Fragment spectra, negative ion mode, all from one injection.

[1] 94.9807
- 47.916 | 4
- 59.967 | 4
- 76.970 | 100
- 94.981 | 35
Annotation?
Ion formula CH3O3S-; adduct and structure open. Retention time: 18.6 min. Energy setting: 77.
Peak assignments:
94.981 precursor
76.970 CHO2S- loss of H2O
Ranked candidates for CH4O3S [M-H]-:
0.14 Methanesulfonic acid, CS(=O)(=O)O
0.04 C=S(=O)(O)O
0.82 something else

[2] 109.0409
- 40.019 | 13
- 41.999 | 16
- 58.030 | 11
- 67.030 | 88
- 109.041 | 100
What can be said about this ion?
Likely formula C5H6N2O ([M-H]-, ion C5H5N2O-). Retention time: 18.6 min. Energy setting: 77.
Peak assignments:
109.041 precursor
67.030 C3H3N2- loss of C2H2O
41.999 CNO- loss of C4H5N
40.019 C2H2N- loss of C3H3NO
Ranked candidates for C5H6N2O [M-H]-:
0.04 1-(1H-pyrazol-5-yl)ethanone, CC(=O)c1ccn[nH]1
0.04 1-(1H-imidazol-5-yl)ethanone, CC(=O)c1cnc[nH]1
0.04 1-Acetylimidazole, CC(=O)n1ccnc1
0.88 something else

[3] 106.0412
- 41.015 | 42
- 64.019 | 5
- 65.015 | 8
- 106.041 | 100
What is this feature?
Likely formula C5H5N3 ([M-H]-, ion C5H4N3-). Retention time: 18.6 min. Energy setting: 77.
Peak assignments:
106.041 precursor
65.015 C3HN2- loss of C2H3N
64.019 C4H2N- loss of CH2N2
Ranked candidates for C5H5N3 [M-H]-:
0.10 5-ethynyl-1H-imidazol-2-amine, C#Cc1cnc(N)[nH]1
0.04 CC(CC#N)=NC#N (in silico)
0.86 something else

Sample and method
Organism or sample type: Escherichia coli
Acquired on: Thermo Orbitrap Exploris 240
Run details: dose: 4x MIC; time: 0 h; material: bacterial cell pellet; strain: clinical isolate
Data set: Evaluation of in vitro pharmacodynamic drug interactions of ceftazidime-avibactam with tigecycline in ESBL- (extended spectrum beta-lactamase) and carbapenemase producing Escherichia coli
